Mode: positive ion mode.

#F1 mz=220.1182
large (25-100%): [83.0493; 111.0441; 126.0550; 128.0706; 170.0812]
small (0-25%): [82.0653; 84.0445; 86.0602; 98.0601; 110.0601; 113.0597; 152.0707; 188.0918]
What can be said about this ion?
Composition C9H18NO5+; not identified further. Likely class: Organooxygen compounds. RT = 1.9 min.
Annotated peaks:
188.0918 = C8H14NO4+ (loss of CH4O)
170.0812 = C8H12NO3+ (loss of CH6O2)
152.0707 = C8H10NO2+ (loss of CH8O3)
128.0706 = C6H10NO2+ (loss of C3H8O3)
126.0550 = C6H8NO2+ (loss of C3H10O3)
113.0597 = C6H9O2+
111.0441 = C6H7O2+
110.0601 = C6H8NO+
98.0601 = C5H8NO+
86.0602 = C4H8NO+
84.0445 = C4H6NO+
83.0493 = C5H7O+
82.0653 = C5H8N+

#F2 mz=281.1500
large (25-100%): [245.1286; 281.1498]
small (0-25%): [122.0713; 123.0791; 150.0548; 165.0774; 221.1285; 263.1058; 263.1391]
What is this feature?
Composition C14H21N2O4+; not identified further. RT = 2.1 min.
Annotated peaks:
281.1498 = C14H21N2O4+ precursor
263.1391 = C14H19N2O3+ (loss of H2O)
245.1286 = C14H17N2O2+ (loss of 2 H2O)

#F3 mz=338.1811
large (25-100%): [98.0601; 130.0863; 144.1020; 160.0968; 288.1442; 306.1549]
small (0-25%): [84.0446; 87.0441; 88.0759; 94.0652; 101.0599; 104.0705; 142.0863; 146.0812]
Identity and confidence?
C14H28NO8+; most likely C14H27NO8 as [M+H]+. No structure assigned. Likely class: Organooxygen compounds. RT = 2.0 min.
Annotated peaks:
306.1549 = C13H24NO7+ (loss of CH4O)
288.1442 = C13H22NO6+ (loss of CH6O2)
160.0968 = C7H14NO3+
146.0812 = C6H12NO3+
144.1020 = C7H14NO2+
142.0863 = C7H12NO2+
130.0863 = C6H12NO2+
104.0705 = C4H10NO2+
101.0599 = C5H9O2+
98.0601 = C5H8NO+
94.0652 = C6H8N+
88.0759 = C4H10NO+
87.0441 = C4H7O2+
84.0446 = C4H6NO+

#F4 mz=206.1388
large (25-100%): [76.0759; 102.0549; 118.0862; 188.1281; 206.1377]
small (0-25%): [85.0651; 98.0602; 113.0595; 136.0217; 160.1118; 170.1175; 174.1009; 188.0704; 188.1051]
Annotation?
Composition C9H20NO4+; not identified further. Likely class: Fatty Acyls. RT = 1.9 min.
Annotated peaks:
206.1377 = C9H20NO4+ precursor
188.1281 = C9H18NO3+ (loss of H2O)
170.1175 = C9H16NO2+ (loss of 2 H2O)
118.0862 = C5H12NO2+ (loss of C4H8O2)
113.0595 = C6H9O2+ (loss of C3H11NO2)
102.0549 = C4H8NO2+
98.0602 = C5H8NO+
85.0651 = C5H9O+
76.0759 = C3H10NO+

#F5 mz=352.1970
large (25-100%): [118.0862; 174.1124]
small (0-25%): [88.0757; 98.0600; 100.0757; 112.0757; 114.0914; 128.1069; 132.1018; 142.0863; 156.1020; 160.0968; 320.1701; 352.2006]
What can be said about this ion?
C15H30NO8+; most likely C15H29NO8 as [M+H]+. No structure assigned. Likely class: Organooxygen compounds. RT = 2.1 min.
Annotated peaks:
352.2006 = C15H30NO8+ precursor
320.1701 = C14H26NO7+ (loss of CH4O)
174.1124 = C8H16NO3+
160.0968 = C7H14NO3+
156.1020 = C8H14NO2+
142.0863 = C7H12NO2+
132.1018 = C6H14NO2+
128.1069 = C7H14NO+
118.0862 = C5H12NO2+
114.0914 = C6H12NO+
112.0757 = C6H10NO+
100.0757 = C5H10NO+
98.0600 = C5H8NO+
88.0757 = C4H10NO+

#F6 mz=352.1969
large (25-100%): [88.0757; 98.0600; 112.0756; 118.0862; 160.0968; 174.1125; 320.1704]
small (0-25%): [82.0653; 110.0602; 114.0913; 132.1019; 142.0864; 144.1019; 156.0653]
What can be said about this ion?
C15H30NO8+; most likely C15H29NO8 as [M+H]+. No structure assigned. Likely class: Organooxygen compounds. RT = 2.0 min.
Annotated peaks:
320.1704 = C14H26NO7+ (loss of CH4O)
174.1125 = C8H16NO3+
160.0968 = C7H14NO3+
156.0653 = C7H10NO3+
144.1019 = C7H14NO2+
142.0864 = C7H12NO2+
132.1019 = C6H14NO2+
118.0862 = C5H12NO2+
114.0913 = C6H12NO+
112.0756 = C6H10NO+
110.0602 = C6H8NO+
98.0600 = C5H8NO+
88.0757 = C4H10NO+
82.0653 = C5H8N+

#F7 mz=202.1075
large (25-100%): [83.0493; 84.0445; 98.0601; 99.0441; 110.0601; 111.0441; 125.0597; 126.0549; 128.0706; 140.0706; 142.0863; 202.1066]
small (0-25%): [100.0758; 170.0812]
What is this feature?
Composition C9H16NO4+; not identified further. May be an in-source fragment. RT = 2.0 min.
Annotated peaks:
202.1066 = C9H16NO4+ precursor
170.0812 = C8H12NO3+ (loss of CH4O)
142.0863 = C7H12NO2+ (loss of C2H4O2)
140.0706 = C7H10NO2+ (loss of C2H6O2)
128.0706 = C6H10NO2+ (loss of C3H6O2)
126.0549 = C6H8NO2+ (loss of C3H8O2)
125.0597 = C7H9O2+ (loss of C2H7NO2)
111.0441 = C6H7O2+ (loss of C3H9NO2)
110.0601 = C6H8NO+ (loss of C3H8O3)
100.0758 = C5H10NO+
99.0441 = C5H7O2+
98.0601 = C5H8NO+
84.0445 = C4H6NO+
83.0493 = C5H7O+

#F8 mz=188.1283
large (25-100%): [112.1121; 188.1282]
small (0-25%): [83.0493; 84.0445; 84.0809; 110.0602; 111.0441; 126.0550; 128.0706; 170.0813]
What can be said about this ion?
Composition C9H18NO3+; not identified further. RT = 2.0 min.
Annotated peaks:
188.1282 = C9H18NO3+ precursor
128.0706 = C6H10NO2+ (loss of C3H8O)
126.0550 = C6H8NO2+ (loss of C3H10O)
112.1121 = C7H14N+ (loss of C2H4O3)
111.0441 = C6H7O2+ (loss of C3H11NO)
84.0809 = C5H10N+
84.0445 = C4H6NO+
83.0493 = C5H7O+

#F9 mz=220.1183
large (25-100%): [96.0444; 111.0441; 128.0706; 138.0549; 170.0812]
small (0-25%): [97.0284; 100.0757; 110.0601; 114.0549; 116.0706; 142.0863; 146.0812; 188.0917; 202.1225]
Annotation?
C9H18NO5+; most likely C9H17NO5 as [M+H]+. No structure assigned. Likely class: Organooxygen compounds. RT = 2.2 min.
Annotated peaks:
188.0917 = C8H14NO4+ (loss of CH4O)
170.0812 = C8H12NO3+ (loss of CH6O2)
146.0812 = C6H12NO3+ (loss of C3H6O2)
142.0863 = C7H12NO2+ (loss of C2H6O3)
138.0549 = C7H8NO2+ (loss of C2H10O3)
128.0706 = C6H10NO2+ (loss of C3H8O3)
116.0706 = C5H10NO2+
114.0549 = C5H8NO2+
111.0441 = C6H7O2+
110.0601 = C6H8NO+
100.0757 = C5H10NO+
97.0284 = C5H5O2+
96.0444 = C5H6NO+

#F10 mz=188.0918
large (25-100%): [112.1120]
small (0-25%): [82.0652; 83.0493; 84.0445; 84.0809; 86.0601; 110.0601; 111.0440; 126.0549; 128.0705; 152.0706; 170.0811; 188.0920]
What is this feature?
Composition C8H14NO4+; not identified further. May be an in-source fragment. RT = 1.9 min.
Annotated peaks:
188.0920 = C8H14NO4+ precursor
170.0811 = C8H12NO3+ (loss of H2O)
128.0705 = C6H10NO2+ (loss of C2H4O2)
126.0549 = C6H8NO2+ (loss of C2H6O2)
111.0440 = C6H7O2+ (loss of C2H7NO2)
110.0601 = C6H8NO+ (loss of C2H6O3)
84.0809 = C5H10N+
84.0445 = C4H6NO+
83.0493 = C5H7O+
82.0652 = C5H8N+

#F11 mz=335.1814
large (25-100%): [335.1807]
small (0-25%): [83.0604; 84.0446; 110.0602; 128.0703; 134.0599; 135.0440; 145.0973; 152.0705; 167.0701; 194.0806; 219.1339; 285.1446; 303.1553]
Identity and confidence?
Best formula C14H26N2O7 as [M+H]+; not identified further. RT = 1.9 min.
Annotated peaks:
335.1807 = C14H27N2O7+ precursor
303.1553 = C13H23N2O6+ (loss of CH4O)
285.1446 = C13H21N2O5+ (loss of CH6O2)
219.1339 = C9H19N2O4+
167.0701 = C9H11O3+
152.0705 = C8H10NO2+
145.0973 = C6H13N2O2+
135.0440 = C8H7O2+
134.0599 = C8H8NO+
128.0703 = C6H10NO2+
110.0602 = C6H8NO+
84.0446 = C4H6NO+
83.0604 = C4H7N2+

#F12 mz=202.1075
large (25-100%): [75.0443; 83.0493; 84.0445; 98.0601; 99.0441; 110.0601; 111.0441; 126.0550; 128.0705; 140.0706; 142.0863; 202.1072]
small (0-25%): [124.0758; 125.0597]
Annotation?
Composition C9H16NO4+; not identified further. May be an in-source fragment. RT = 1.9 min.
Annotated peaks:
202.1072 = C9H16NO4+ precursor
142.0863 = C7H12NO2+ (loss of C2H4O2)
140.0706 = C7H10NO2+ (loss of C2H6O2)
128.0705 = C6H10NO2+ (loss of C3H6O2)
126.0550 = C6H8NO2+ (loss of C3H8O2)
125.0597 = C7H9O2+ (loss of C2H7NO2)
124.0758 = C7H10NO+ (loss of C2H6O3)
111.0441 = C6H7O2+ (loss of C3H9NO2)
110.0601 = C6H8NO+ (loss of C3H8O3)
99.0441 = C5H7O2+
98.0601 = C5H8NO+
84.0445 = C4H6NO+
83.0493 = C5H7O+
75.0443 = C3H7O2+

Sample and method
Source given for the study: environmental samples
Acquired on: Q Exactive
Preparation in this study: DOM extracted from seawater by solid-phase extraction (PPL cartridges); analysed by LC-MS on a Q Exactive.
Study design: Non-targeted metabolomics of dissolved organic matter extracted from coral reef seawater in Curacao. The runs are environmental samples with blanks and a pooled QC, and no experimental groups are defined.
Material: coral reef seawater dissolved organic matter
Extract: solid-phase extraction (PPL)
Setting: coral reef
Method: Q Exactive LC-MS
Project: DOM - Curacao Coral Reef
Repository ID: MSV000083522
